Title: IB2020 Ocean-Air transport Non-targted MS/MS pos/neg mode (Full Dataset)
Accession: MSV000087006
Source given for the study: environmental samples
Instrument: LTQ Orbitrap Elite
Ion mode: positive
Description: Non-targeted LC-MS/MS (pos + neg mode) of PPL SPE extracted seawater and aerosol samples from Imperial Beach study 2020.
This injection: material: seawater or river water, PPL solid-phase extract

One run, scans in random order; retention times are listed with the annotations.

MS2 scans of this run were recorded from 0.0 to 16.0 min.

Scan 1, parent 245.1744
135.116/787 C10H15+ (C3H10O4 lost), 145.100/125 C11H13+ (C2H12O4 lost), 153.127/995 C10H17O+ (C3H8O3 lost), 163.111/232 C11H15O+ (C2H10O3 lost), 171.116/182, 181.122/134 C11H17O2+ (C2H8O2 lost), 185.096/110, 185.132/199
185.153/143 C11H21O2+ (C2H4O2 lost), 189.091/117, 199.147/141, 203.105/159, 211.054/144, 225.033/300, 227.106/110, 227.142/228
231.158/999 C12H23O4+ (CH2 lost), 239.048/169
ID: C13H25O4+; most likely C13H24O4 as [M+H]+. No structure assigned. Eluted at 9.16 min.
Possible structures for C13H24O4 [M+H]+ (probability): 11% Brassylic acid, O=C(O)CCCCCCCCCCCC(=O)O; 3% Dimethyl undecanedioate, COC(=O)CCCCCCCCCC(=O)OC; 86% other

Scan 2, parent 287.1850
69.070/67 C5H9+, 95.085/61 C7H11+ (C8H16O5 lost), 97.064/107 C6H9O+ (C9H18O4 lost), 107.085/66 C8H11+ (C7H16O5 lost), 135.116/903 C10H15+ (C5H12O5 lost), 145.101/86 C11H13+ (C4H14O5 lost), 153.127/999 C10H17O+ (C5H10O4 lost), 163.111/192
181.122/141 C11H17O2+ (C4H10O3 lost), 185.153/75 C11H21O2+ (C4H6O3 lost), 199.132/118 C11H19O3+ (C4H8O2 lost), 217.143/574 C11H21O4+ (C4H6O lost), 226.216/153, 227.142/65, 231.158/574 C12H23O4+ (C3H4O lost), 255.138/62
269.154/92, 287.185/417 C15H27O5+ (precursor)
ID: Composition C15H27O5+; not identified further. Eluted at 7.07 min.

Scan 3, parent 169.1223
57.033/55 C3H5O+ (C7H12O lost), 67.054/55 C5H7+ (C5H10O2 lost), 81.069/243 C6H9+ (C4H8O2 lost), 95.085/25, 109.064/102 C7H9O+ (C3H8O lost), 123.080/58 C8H11O+ (C2H6O lost), 123.116/999 C9H15+ (CH2O2 lost), 127.075/58 C7H11O2+ (C3H6 lost)
133.101/47 C10H13+ (2 H2O lost), 141.069/80, 141.090/43 C8H13O2+ (C2H4 lost), 151.075/62, 151.111/152 C10H15O+ (H2O lost), 154.077/57, 169.121/934 C10H17O2+ (precursor)
ID: Composition C10H17O2+; not identified further. Eluted at 7.54 min.

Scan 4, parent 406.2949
93.069/13 C7H9+, 95.085/17 C7H11+, 107.085/31 C8H11+, 111.080/10 C7H11O+, 115.075/16 C6H11O2+, 119.085/14 C9H11+, 121.100/14 C9H13+, 140.069/27 C7H10NO2+
147.116/51 C11H15+, 165.127/25 C11H17O+, 222.148/42 C13H20NO2+ (C11H20O2 lost), 224.163/33 C13H22NO2+ (C11H18O2 lost), 250.178/29 C15H24NO2+ (C9H16O2 lost), 320.257/36 C20H34NO2+ (C4H6O2 lost), 370.274/25, 388.281/14
389.205/13, 406.294/999 C24H40NO4+ (precursor)
ID: Composition C24H40NO4+; not identified further. Eluted at 4.82 min.

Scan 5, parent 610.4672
111.080/36 C7H11O+, 170.117/280 C9H16NO2+, 212.163/35 C12H22NO2+, 254.174/26 C14H24NO3+, 280.226/60 C17H30NO2+, 295.225/51 C18H31O3+, 298.237/86 C17H32NO3+, 308.221/77 C18H30NO3+
326.231/251 C18H32NO4+, 338.265/31, 518.418/53 C32H56NO4+ (C3H8O3 lost), 536.424/27, 556.429/29, 574.445/254 C35H60NO5+ (2 H2O lost), 575.448/61, 592.455/653 C35H62NO6+ (H2O lost)
593.457/141, 610.465/999 C35H64NO7+ (precursor)
ID: Composition C35H64NO7+; not identified further. Eluted at 8.74 min.

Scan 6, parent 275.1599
84.044/80 C4H6NO+ (C8H17NO4 lost), 86.096/505 C5H12N+ (C7H11NO5 lost), 130.049/107 C5H8NO3+ (C7H15NO2 lost), 146.117/999 C7H16NO2+ (C5H7NO3 lost), 184.133/32, 198.112/42 C10H16NO3+ (C2H7NO2 lost), 212.127/131 C11H18NO3+ (CH5NO2 lost), 214.122/82
215.105/39, 229.119/45, 231.113/99, 243.114/43, 247.108/41, 247.145/49, 257.091/92, 257.130/96
258.111/91, 258.133/194 C12H20NO5+ (NH3 lost)
ID: C12H23N2O5+; most likely C12H22N2O5 as [M+H]+. No structure assigned. Likely class: Carboxylic acids and derivatives. Eluted at 3.32 min.
Possible structures for C12H22N2O5 [M+H]+ (probability): 23% COC(=O)C(CC(C)C)NC(=O)CCC(N)C(=O)O (in silico); 77% other

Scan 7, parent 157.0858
69.069/35, 79.054/42 C6H7+ (C2H6O3 lost), 97.064/121 C6H9O+ (C2H4O2 lost), 125.059/78 C7H9O2+ (CH4O lost), 129.069/89, 142.077/150, 143.070/999 C7H11O3+ (CH2 lost), 157.086/178 C8H13O3+ (precursor)
ID: Composition C8H13O3+; not identified further. Eluted at 6.19 min.

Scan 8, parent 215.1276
95.085/103 C7H11+ (C4H8O4 lost), 119.085/731 C9H11+ (C2H8O4 lost), 137.096/999 C9H13O+ (C2H6O3 lost), 147.080/184 C10H11O+ (CH8O3 lost), 155.085/103, 159.080/150, 159.116/170, 165.090/805 C10H13O2+ (CH6O2 lost)
169.100/181, 173.096/265, 183.101/189 C10H15O3+ (CH4O lost), 187.075/244, 187.111/434, 197.096/159, 197.116/202 C11H17O3+ (H2O lost), 197.132/110
201.112/612 C10H17O4+ (CH2 lost), 215.124/510 C11H19O4+ (precursor)
ID: C11H19O4+; most likely C11H18O4 as [M+H]+. No structure assigned. Eluted at 6.00 min.

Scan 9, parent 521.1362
69.070/262 C5H9+, 81.070/627 C6H9+, 83.085/374 C6H11+, 93.070/419, 95.085/999 C7H11+, 97.101/711 C7H13+, 109.101/786 C8H13+, 111.116/420 C8H15+
118.858/271, 121.101/503, 123.117/649 C9H15+, 135.117/453, 149.133/375, 224.744/267, 264.269/475, 265.274/271
485.333/382, 519.334/257
ID: The ion is best explained as C19H20F2N10O4P+. Eluted at 10.67 min.

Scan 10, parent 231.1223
69.069/83 C5H9+ (C6H10O5 lost), 97.064/64 C6H9O+ (C5H10O4 lost), 111.043/57 C6H7O2+ (C5H12O3 lost), 111.080/287 C7H11O+ (C4H8O4 lost), 115.075/33, 125.059/77 C7H9O2+ (C4H10O3 lost), 129.090/72 C7H13O2+ (C4H6O3 lost), 137.095/25
143.070/999 C7H11O3+ (C4H8O2 lost), 153.090/27, 157.085/86 C8H13O3+ (C3H6O2 lost), 161.080/141 C7H13O4+ (C4H6O lost), 175.096/119 C8H15O4+ (C3H4O lost), 185.095/26, 185.132/24, 203.069/25
203.105/31, 231.121/457 C11H19O5+ (precursor)
ID: Composition C11H19O5+; not identified further. Eluted at 4.11 min.

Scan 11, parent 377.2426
149.107/23, 175.122/34 C11H15N2+, 327.205/101 C20H27N2O2+ (CH6O2 lost), 328.210/16, 341.220/13, 345.215/33 C20H29N2O3+ (CH4O lost), 359.231/645 C21H31N2O3+ (H2O lost), 360.235/115
377.242/999 C21H33N2O4+ (precursor)
ID: Best ion formula, uncertain: C21H33N2O4+. Eluted at 5.57 min.

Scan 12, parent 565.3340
253.104/14 C11H18NaO5+, 303.192/13 C17H28NaO3+, 335.218/303 C18H32NaO4+, 336.222/54, 443.275/7, 447.234/11, 475.302/140 C26H44NaO6+ (C3H6O3 lost), 476.305/35
533.307/28 C28H46NaO8+ (CH4O lost), 534.311/8, 565.333/999 C29H50NaO9+ (precursor)
ID: C29H50NaO9+; most likely C29H50O9 as [M+Na]+. No structure assigned. Eluted at 9.91 min.

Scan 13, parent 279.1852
236.130/852 C16H16N2+•, 237.138/999 C16H17N2+ (C3H6 lost), 279.184/408 C19H23N2+ (precursor)
ID: C19H23N2+; most likely C19H22N2 as [M+H]+. No structure assigned. Eluted at 6.75 min.
Possible structures for C19H22N2 [M+H]+ (probability): 10% CCN(c1ccc(-c2cc3ccccc3[nH]2)cc1)C(C)C (in silico); 90% other

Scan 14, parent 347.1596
315.133/999 C17H19N2O4+ (CH4O lost), 316.136/20, 329.149/26, 347.161/539 C18H23N2O5+ (precursor)
ID: Composition C18H23N2O5+; not identified further. Eluted at 3.19 min.

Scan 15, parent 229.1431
109.101/41 C8H13+ (C4H8O4 lost), 133.101/171 C10H13+ (C2H8O4 lost), 151.111/321 C10H15O+ (C2H6O3 lost), 159.080/34, 161.096/70 C11H13O+ (CH8O3 lost), 169.100/55, 173.095/50, 179.106/999 C11H15O2+ (CH6O2 lost)
183.116/78, 183.137/77 C11H19O2+ (CH2O2 lost), 187.074/38, 187.111/68, 197.117/72 C11H17O3+ (CH4O lost), 201.090/79, 201.127/86, 211.111/70
211.132/281 C12H19O3+ (H2O lost), 215.128/44 C11H19O4+ (CH2 lost)
ID: C12H21O4+; most likely C12H20O4 as [M+H]+. No structure assigned. Eluted at 6.46 min.

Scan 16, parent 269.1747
95.085/112 C7H11+ (C8H14O4 lost), 111.044/356 C6H7O2+ (C9H18O2 lost), 121.101/107 C9H13+ (C6H12O4 lost), 149.132/139 C11H17+ (C4H8O4 lost), 163.148/210 C12H19+ (C3H6O4 lost), 173.132/137 C13H17+ (C2H8O4 lost), 181.158/999 C12H21O+ (C3H4O3 lost), 191.142/143 C13H19O+ (C2H6O3 lost)
201.127/108 C14H17O+ (CH8O3 lost), 209.132/124, 209.153/461 C13H21O2+ (C2H4O2 lost), 219.137/189 C14H19O2+ (CH6O2 lost), 223.147/91, 227.143/132, 237.148/706 C14H21O3+ (CH4O lost), 241.158/121
251.146/126, 255.158/799 C14H23O4+ (CH2 lost)
ID: C15H25O4+; most likely C15H24O4 as [M+H]+. No structure assigned. Eluted at 9.00 min.

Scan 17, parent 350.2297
57.914/8, 58.901/7, 158.972/9, 195.130/8, 288.229/68 C17H31NNaO+ (CH2O3 lost), 332.218/29 C18H31NNaO3+ (H2O lost), 333.223/9, 350.229/999 C18H33NNaO4+ (precursor)
ID: Composition C18H33NNaO4+; not identified further. Eluted at 7.86 min.

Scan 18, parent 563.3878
119.085/57 C9H11+, 133.101/708 C10H13+, 145.101/62 C11H13+, 157.101/165 C12H13+, 165.091/57 C10H13O2+, 171.116/89 C13H15+, 173.132/292 C13H17+, 183.116/74 C14H15+
185.132/81 C14H17+, 195.117/55 C15H15+, 199.147/63 C15H19+, 203.143/62 C14H19O+, 207.138/70 C13H19O2+, 209.132/245 C16H17+, 221.154/140, 377.248/63
545.375/84 C40H49O+ (H2O lost), 563.388/999 C40H51O2+ (precursor)
ID: C40H51O2+; most likely C40H50O2 as [M+H]+. No structure assigned. Eluted at 9.88 min.

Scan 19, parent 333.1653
70.065/152 C4H8N+, 73.064/43 C4H9O+, 116.070/50 C5H10NO2+, 213.123/43 C10H17N2O3+ (C4H8O4 lost), 218.101/38, 236.112/247 C9H18NO6+ (C5H7NO lost), 241.117/24, 261.107/999 C10H17N2O6+ (C4H8O lost)
301.088/24, 301.138/125 C13H21N2O6+ (CH4O lost), 315.097/31, 315.157/33
ID: Best ion formula, uncertain: C14H25N2O7+. Eluted at 0.99 min.

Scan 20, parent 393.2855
361.176/34, 376.258/999 C21H34N3O3+ (NH3 lost)
ID: Composition C21H37N4O3+; not identified further. Eluted at 8.31 min.

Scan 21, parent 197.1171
93.069/17 C7H9+ (C4H8O3 lost), 97.064/17 C6H9O+ (C5H8O2 lost), 105.069/31 C8H9+ (C3H8O3 lost), 109.064/22 C7H9O+ (C4H8O2 lost), 119.085/119 C9H11+ (C2H6O3 lost), 123.080/656 C8H11O+ (C3H6O2 lost), 137.096/264 C9H13O+ (C2H4O2 lost), 147.080/120 C10H11O+ (CH6O2 lost)
165.091/710 C10H13O2+ (CH4O lost), 179.106/71 C11H15O2+ (H2O lost), 183.101/32, 197.117/999 C11H17O3+ (precursor)
ID: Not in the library, but it fragments like Methyl jasmonate (CCC=CCC1C(=O)CCC1CC(=O)OC) offset by -28.0313 = -C2H4. Formula C11H16O3, [M+H]+. The link is tentative. Eluted at 5.65 min.

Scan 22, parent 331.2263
81.069/110 C6H9+, 103.039/85 C4H7O3+, 105.069/167 C8H9+, 109.100/117 C8H13+, 119.085/117 C9H11+, 121.101/88 C9H13+, 129.054/95 C6H9O3+, 133.101/119 C10H13+ (C11H18O3 lost)
145.101/160 C11H13+ (C10H18O3 lost), 147.116/128 C11H15+ (C10H16O3 lost), 155.070/98 C8H11O3+ (C13H20 lost), 159.116/121 C12H15+ (C9H16O3 lost), 161.132/104 C12H17+ (C9H14O3 lost), 173.131/202 C13H17+ (C8H14O3 lost), 215.179/117 C16H23+ (C5H8O3 lost), 239.179/152 C18H23+ (C3H8O3 lost)
257.189/232 C18H25O+ (C3H6O2 lost), 331.225/999 C21H31O3+ (precursor)
ID: Composition C21H31O3+; not identified further. Eluted at 10.94 min.

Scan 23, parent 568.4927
81.069/29, 83.085/37, 90.054/999 C3H8NO2+, 95.085/28, 97.101/62 C7H13+, 109.100/24, 121.100/69 C9H13+, 123.116/27
135.116/71 C10H15+, 149.131/23, 219.209/85 C16H27+, 237.220/207 C16H29O+, 266.247/124 C17H32NO+, 284.292/23, 294.242/64 C18H32NO2+, 326.267/569 C19H36NO3+
340.282/24, 344.277/110 C19H38NO4+
ID: Composition C34H66NO5+; not identified further. Likely class: Carboxylic acids and derivatives. Eluted at 13.91 min.

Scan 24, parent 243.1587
147.116/311 C11H15+ (C2H8O4 lost), 165.127/260 C11H17O+ (C2H6O3 lost), 173.095/66 C12H13O+ (CH10O3 lost), 175.111/153 C12H15O+ (CH8O3 lost), 183.080/66, 183.115/122, 187.111/60, 193.122/999 C12H17O2+ (CH6O2 lost)
197.132/107, 201.091/97, 201.127/118, 211.132/164 C12H19O3+ (CH4O lost), 215.105/117, 215.143/101, 225.091/75, 225.127/117
225.148/194 C13H21O3+ (H2O lost), 229.143/188 C12H21O4+ (CH2 lost)
ID: C13H23O4+; most likely C13H22O4 as [M+H]+. No structure assigned. Eluted at 7.32 min.

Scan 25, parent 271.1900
133.100/95 C10H13+ (C5H14O4 lost), 175.147/174 C13H19+ (C2H8O4 lost), 185.132/93 C14H17+ (CH10O4 lost), 193.158/163 C13H21O+ (C2H6O3 lost), 197.132/100, 203.142/159 C14H19O+ (CH8O3 lost), 211.111/160, 211.147/197
221.153/999 C14H21O2+ (CH6O2 lost), 225.164/99, 229.121/128, 229.157/128, 239.163/737 C14H23O3+ (CH4O lost), 243.137/118, 243.173/96, 253.120/96
253.158/193, 257.174/122 C14H25O4+ (CH2 lost)
ID: C15H27O4+; most likely C15H26O4 as [M+H]+. No structure assigned. Eluted at 8.66 min.

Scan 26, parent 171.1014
93.069/405 C7H9+ (C2H6O3 lost), 97.064/450 C6H9O+ (C3H6O2 lost), 99.043/50 C5H7O2+ (C4H8O lost), 111.043/88 C6H7O2+ (C3H8O lost), 111.080/348 C7H11O+ (C2H4O2 lost), 121.065/70 C8H9O+ (CH6O2 lost), 125.096/78 C8H13O+ (CH2O2 lost), 128.062/107
129.090/82 C7H13O2+ (C2H2O lost), 139.039/72, 139.075/440 C8H11O2+ (CH4O lost), 143.085/341, 153.054/59, 153.091/193 C9H13O2+ (H2O lost), 156.093/184, 157.049/55
157.086/150 C8H13O3+ (CH2 lost), 171.102/999 C9H15O3+ (precursor)
ID: Composition C9H15O3+; not identified further. Eluted at 3.15 min.

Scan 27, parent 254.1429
158.015/39, 172.030/24, 182.015/114, 198.080/996 C7H12N5S+ (C4H8 lost), 206.015/21, 254.142/999 C11H20N5S+ (precursor)
ID: C11H19N5S, seen as [M+H]+; assigned to Irgarol, CSc1nc(NC2CC2)nc(NC(C)(C)C)n1. Likely class: Triazines. Eluted at 6.95 min.
Possible structures for C11H19N5S [M+H]+ (probability): 94% Irgarol, CSc1nc(NC2CC2)nc(NC(C)(C)C)n1; 6% other
